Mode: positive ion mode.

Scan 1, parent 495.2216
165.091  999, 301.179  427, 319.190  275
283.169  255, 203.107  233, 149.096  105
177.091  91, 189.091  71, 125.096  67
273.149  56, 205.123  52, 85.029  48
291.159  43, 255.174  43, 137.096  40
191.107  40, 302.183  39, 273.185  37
Ion formula C25H35O10+; adduct and structure open. (p = 0.94). RT 224 s.

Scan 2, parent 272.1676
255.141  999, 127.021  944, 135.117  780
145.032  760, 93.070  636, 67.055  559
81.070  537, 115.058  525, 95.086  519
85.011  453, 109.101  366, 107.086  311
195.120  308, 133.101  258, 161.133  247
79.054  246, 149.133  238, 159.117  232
Assigned ions: 255.141 C14H23O2S+, 127.021 C6H7OS+. Ion formula C14H26NO2S+; adduct and structure open. (p = 0.93). RT 216 s.

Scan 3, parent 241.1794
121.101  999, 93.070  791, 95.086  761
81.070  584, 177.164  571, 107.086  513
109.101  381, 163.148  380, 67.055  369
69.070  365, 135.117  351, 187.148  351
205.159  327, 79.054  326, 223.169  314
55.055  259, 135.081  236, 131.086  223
Ion formula C14H25O3+; adduct and structure open. Another ion of the same compound would help confirm this. (p = 0.93). RT 225 s.

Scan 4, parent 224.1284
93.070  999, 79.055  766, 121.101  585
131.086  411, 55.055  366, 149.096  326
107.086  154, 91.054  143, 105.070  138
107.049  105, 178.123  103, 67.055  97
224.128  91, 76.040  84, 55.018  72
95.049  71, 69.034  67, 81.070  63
Fragment formulas: 149.096 C10H13O+, 131.086 C10H11+, 121.101 C9H13+, 93.070 C7H9+, 79.055 C6H7+, 55.055 C4H7+. Ion formula C12H18NO3+; adduct and structure open. (p = 1.00). RT 217 s.

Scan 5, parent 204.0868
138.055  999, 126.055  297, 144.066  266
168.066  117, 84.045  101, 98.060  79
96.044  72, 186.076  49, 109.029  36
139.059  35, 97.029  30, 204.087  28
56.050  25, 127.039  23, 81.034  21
Ion formula C8H14NO5+; adduct and structure open. (p = 1.00). RT 221 s.

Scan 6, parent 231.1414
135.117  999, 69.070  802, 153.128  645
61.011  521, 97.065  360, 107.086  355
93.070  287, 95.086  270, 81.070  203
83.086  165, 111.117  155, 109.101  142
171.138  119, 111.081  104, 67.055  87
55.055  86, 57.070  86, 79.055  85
Fragment formulas: 153.128 C10H17O+, 135.117 C10H15+, 69.070 C5H9+. Ion formula C12H23O2S+; adduct and structure open. (p = 0.99). RT 214 s.

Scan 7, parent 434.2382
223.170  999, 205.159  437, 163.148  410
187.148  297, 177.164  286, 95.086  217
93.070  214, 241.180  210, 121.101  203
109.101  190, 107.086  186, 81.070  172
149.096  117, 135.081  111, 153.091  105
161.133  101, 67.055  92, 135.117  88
Ion C20H36NO9+, likely [M+NH4]+ of C20H32O9; structure open. (p = 0.99). RT 221 s.

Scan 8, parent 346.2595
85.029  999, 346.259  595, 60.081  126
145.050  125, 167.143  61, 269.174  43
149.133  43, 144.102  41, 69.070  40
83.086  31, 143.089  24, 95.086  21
Fragments: 269.174 C15H25O4+, 167.143 C11H19O+, 149.133 C11H17+, 145.050 C6H9O4+, 85.029 C4H5O2+, 60.081 C3H10N+. Level 3: CAR 11:0;O | C18H35NO5 | [M+H]+. RT 214 s.

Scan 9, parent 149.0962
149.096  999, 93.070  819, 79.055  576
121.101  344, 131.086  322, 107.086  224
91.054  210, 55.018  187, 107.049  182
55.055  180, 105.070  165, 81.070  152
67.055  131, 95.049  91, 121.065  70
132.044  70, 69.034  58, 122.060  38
Fragments: 93.070 C7H9+, 79.055 C6H7+. Ion formula C10H13O+; adduct and structure open. Possibly formed in the source. (p = 1.00). RT 217 s.

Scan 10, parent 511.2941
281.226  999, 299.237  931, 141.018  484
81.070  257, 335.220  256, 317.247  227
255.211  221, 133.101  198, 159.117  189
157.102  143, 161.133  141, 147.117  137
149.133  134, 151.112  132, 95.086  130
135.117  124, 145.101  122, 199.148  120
Fragment formulas: 317.247 C21H33O2+, 299.237 C21H31O+, 281.226 C21H29+, 255.211 C19H27+, 141.018 C6H5O4+, 81.070 C6H9+. Ion C27H43O9+, likely [M+H]+ of C27H42O9; structure open. (p = 0.95). RT 222 s.

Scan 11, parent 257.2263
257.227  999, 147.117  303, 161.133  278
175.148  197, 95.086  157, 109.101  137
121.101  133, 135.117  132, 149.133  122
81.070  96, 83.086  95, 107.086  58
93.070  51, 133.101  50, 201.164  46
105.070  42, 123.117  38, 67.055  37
Assigned ions: 161.133 C12H17+, 147.117 C11H15+. Ion formula C19H29+; adduct and structure open. (p = 1.00). RT 228 s.
Ranked candidates: Androstane-3,17-diol, CC12CCC3C(CCC4CC(O)CCC43C)C1CCC2O as [M+H-2H2O]+, p=0.10; CC12CCCC1C1CC=C3CC(O)CCC3(C)C1CC2 as [M+H-H2O]+, p=0.09; CC12CCCC=C1CCC1C2CCC2(C)C(O)CCC12 as [M+H-H2O]+, p=0.09; not listed, p=0.72

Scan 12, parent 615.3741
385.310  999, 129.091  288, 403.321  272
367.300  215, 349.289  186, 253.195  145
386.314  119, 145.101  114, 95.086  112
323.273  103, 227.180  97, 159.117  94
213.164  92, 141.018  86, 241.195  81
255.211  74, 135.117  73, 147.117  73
Main product ions: 403.321 C26H43O3+, 385.310 C26H41O2+, 253.195 C19H25+, 145.101 C11H13+, 129.091 C7H13O2+, 95.086 C7H11+. Ion C32H55O11+, likely [M+H]+ of C32H54O11; structure open. Class: Steroids and steroid derivatives. (p = 0.92). RT 226 s.
Ranked candidates for C32H54O11 [M+H]+: CC(O)C(O)CCC(C)C1CCC2C3C(O)CC4CC(OC5OC(C(=O)O)C(O)C(O)C5O)CCC4(C)C3CC(O)C12C (in silico), p=0.08; CC(CCC(OC1OC(C(=O)O)C(O)C(O)C1O)C(O)CO)C1CCC2C3C(O)CC4CC(O)CCC4(C)C3CCC12C (in silico), p=0.03; not listed, p=0.89

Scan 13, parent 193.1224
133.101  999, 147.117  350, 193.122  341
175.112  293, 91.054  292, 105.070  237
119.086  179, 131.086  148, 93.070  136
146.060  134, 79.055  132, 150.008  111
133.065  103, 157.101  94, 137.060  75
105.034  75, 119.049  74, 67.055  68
Fragment formulas: 175.112 C12H15O+, 147.117 C11H15+, 133.101 C10H13+, 119.086 C9H11+, 105.070 C8H9+, 91.054 C7H7+. Ion formula C12H17O2+; adduct and structure open. Possibly formed in the source. (p = 1.00). RT 219 s.

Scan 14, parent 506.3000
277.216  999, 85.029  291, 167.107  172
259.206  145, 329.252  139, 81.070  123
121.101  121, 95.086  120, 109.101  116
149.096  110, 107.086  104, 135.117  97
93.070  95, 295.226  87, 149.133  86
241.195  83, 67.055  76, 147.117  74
Main product ions: 277.216 C18H29O2+, 259.206 C18H27O+, 167.107 C10H15O2+, 121.101 C9H13+, 85.029 C4H5O2+, 81.070 C6H9+. Ion C24H44NO10+, likely [M+NH4]+ of C24H40O10; structure open. (p = 0.96). RT 215 s.

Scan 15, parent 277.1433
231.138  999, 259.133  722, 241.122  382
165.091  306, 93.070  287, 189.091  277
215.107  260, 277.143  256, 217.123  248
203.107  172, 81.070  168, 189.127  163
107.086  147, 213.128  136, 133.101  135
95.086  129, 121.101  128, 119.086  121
Fragments: 259.133 C16H19O3+, 241.122 C16H17O2+, 231.138 C15H19O2+. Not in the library, but it fragments like 7alpha-Hydroxydehydrocostus lactone (C=C1CCC2(O)C(=C)C(=O)OC2C2C(=C)CCC12) offset by +30.0106 = +CH2O. That gives C16H20O4 ([M+H]+). The formula is firmer than the structure. RT 216 s.

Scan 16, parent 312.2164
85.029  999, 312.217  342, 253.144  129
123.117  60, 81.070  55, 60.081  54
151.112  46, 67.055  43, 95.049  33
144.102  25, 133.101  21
Main product ions: 253.144 C14H21O4+, 85.029 C4H5O2+. [M+H]+ of CAR 10:2, C17H29NO4 (rule-based lipid annotation). The chain is known only by its carbons and double bonds. RT 217 s.

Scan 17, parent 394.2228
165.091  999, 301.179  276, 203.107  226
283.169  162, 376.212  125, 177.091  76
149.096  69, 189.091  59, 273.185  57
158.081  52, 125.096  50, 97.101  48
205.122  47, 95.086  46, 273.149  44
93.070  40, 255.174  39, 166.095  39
Fragment formulas: 301.179 C19H25O3+, 165.091 C10H13O2+. Ion C21H32NO6+, likely [M+H]+ of C21H31NO6; structure open. (p = 0.87). RT 224 s.

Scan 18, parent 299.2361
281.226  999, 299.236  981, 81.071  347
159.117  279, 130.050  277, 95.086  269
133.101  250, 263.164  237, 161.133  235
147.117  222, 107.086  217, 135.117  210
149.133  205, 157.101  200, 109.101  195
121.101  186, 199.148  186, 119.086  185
Peaks explained: 281.226 C21H29+, 159.117 C12H15+, 81.071 C6H9+. Ion formula C21H31O+; adduct and structure open. (p = 1.00). RT 222 s.

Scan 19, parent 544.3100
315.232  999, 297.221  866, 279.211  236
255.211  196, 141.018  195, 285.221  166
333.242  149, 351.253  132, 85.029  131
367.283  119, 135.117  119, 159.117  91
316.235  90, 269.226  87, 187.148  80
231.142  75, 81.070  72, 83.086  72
Main product ions: 315.232 C21H31O2+, 297.221 C21H29O+, 279.211 C21H27+, 255.211 C19H27+. Ion C27H46NO10+, likely [M+NH4]+ of C27H42O10; structure open. (p = 0.90). RT 216 s.

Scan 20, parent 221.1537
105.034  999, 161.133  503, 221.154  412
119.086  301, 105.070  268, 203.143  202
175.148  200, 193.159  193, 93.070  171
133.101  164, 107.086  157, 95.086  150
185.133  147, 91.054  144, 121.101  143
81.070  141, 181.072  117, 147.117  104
Fragment formulas: 203.143 C14H19O+, 175.148 C13H19+, 161.133 C12H17+, 119.086 C9H11+, 105.070 C8H9+, 105.034 C7H5O+. Ion formula C14H21O2+; adduct and structure open. (p = 1.00). RT 216 s.

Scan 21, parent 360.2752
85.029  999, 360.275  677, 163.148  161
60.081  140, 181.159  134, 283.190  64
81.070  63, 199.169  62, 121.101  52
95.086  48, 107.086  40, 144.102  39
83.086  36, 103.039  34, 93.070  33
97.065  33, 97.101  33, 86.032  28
Peaks explained: 181.159 C12H21O+, 163.148 C12H19+, 85.029 C4H5O2+, 60.081 C3H10N+. [M+H]+ of CAR 12:0;O, C19H37NO5 (rule-based lipid annotation). RT 220 s.

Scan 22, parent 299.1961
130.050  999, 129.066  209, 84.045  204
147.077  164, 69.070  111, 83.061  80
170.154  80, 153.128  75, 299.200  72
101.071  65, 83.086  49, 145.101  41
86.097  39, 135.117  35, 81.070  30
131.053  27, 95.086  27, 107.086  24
Assigned ions: 130.050 C5H8NO3+, 129.066 C5H9N2O2+, 84.045 C4H6NO+. Ion formula C15H27N2O4+; adduct and structure open. (p = 1.00). RT 227 s.

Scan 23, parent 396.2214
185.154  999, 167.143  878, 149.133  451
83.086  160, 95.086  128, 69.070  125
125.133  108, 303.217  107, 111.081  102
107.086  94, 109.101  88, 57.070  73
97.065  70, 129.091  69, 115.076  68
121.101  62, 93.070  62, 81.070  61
Fragment formulas: 185.154 C11H21O2+, 167.143 C11H19O+, 149.133 C11H17+. Ion C17H34NO9+, likely [M+NH4]+ of C17H30O9; structure open. (p = 0.98). RT 221 s.

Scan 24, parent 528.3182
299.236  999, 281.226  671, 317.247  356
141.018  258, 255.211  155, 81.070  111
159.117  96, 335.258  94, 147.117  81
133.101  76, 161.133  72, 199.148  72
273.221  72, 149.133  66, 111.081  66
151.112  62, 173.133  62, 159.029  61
Main product ions: 317.247 C21H33O2+, 299.236 C21H31O+, 281.226 C21H29+, 141.018 C6H5O4+. Ion C27H46NO9+, likely [M+NH4]+ of C27H42O9; structure open. (p = 0.99). RT 221 s.

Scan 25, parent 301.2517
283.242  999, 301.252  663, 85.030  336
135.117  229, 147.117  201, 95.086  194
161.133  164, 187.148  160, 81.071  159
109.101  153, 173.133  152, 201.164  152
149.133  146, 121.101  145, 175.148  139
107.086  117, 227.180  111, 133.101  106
Fragment formulas: 283.242 C21H31+, 135.117 C10H15+. Ion formula C21H33O+; adduct and structure open. Class: Steroids and steroid derivatives. (p = 1.00). RT 229 s.

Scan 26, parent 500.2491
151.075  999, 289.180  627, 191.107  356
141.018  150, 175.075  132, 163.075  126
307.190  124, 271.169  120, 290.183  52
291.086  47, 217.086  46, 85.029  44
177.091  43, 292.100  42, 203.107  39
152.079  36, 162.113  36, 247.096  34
Fragments: 289.180 C18H25O3+, 191.107 C12H15O2+, 175.075 C11H11O2+, 163.075 C10H11O2+, 151.075 C9H11O2+, 141.018 C6H5O4+. Ion C24H38NO10+, likely [M+NH4]+ of C24H34O10; structure open. (p = 0.99). RT 220 s.

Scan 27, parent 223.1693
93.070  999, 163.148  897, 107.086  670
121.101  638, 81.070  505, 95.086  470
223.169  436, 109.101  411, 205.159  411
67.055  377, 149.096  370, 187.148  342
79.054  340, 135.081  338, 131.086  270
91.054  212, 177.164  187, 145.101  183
Peaks explained: 163.148 C12H19+, 121.101 C9H13+, 107.086 C8H11+, 93.070 C7H9+. Ion formula C14H23O2+; adduct and structure open. (p = 1.00). RT 226 s.

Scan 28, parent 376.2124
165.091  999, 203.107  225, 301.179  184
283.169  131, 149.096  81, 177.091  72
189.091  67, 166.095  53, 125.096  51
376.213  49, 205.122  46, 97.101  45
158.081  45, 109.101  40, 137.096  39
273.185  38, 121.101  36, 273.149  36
Main product ions: 301.179 C19H25O3+, 283.169 C19H23O2+, 203.107 C13H15O2+, 165.091 C10H13O2+. Ion formula C21H30NO5+; adduct and structure open. (p = 0.96). RT 224 s.

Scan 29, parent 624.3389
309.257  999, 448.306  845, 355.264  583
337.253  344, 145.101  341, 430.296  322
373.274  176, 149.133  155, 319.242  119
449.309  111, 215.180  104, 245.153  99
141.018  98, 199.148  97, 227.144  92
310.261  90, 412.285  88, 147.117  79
Main product ions: 448.306 C26H42NO5+, 355.264 C24H35O2+, 309.257 C23H33+. Ion C32H50NO11+, likely [M+H]+ of C32H49NO11; structure open. (p = 0.94). RT 218 s.

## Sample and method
Organism: Homo sapiens
MS platform: Q Exactive
Material: urine
Method: C18 positive ESI, Q Exactive
Clinical group: healthy
Extract: methanol
Study: Amerindians UrbanizationGradient
Keywords: feces, urine, skin, urban
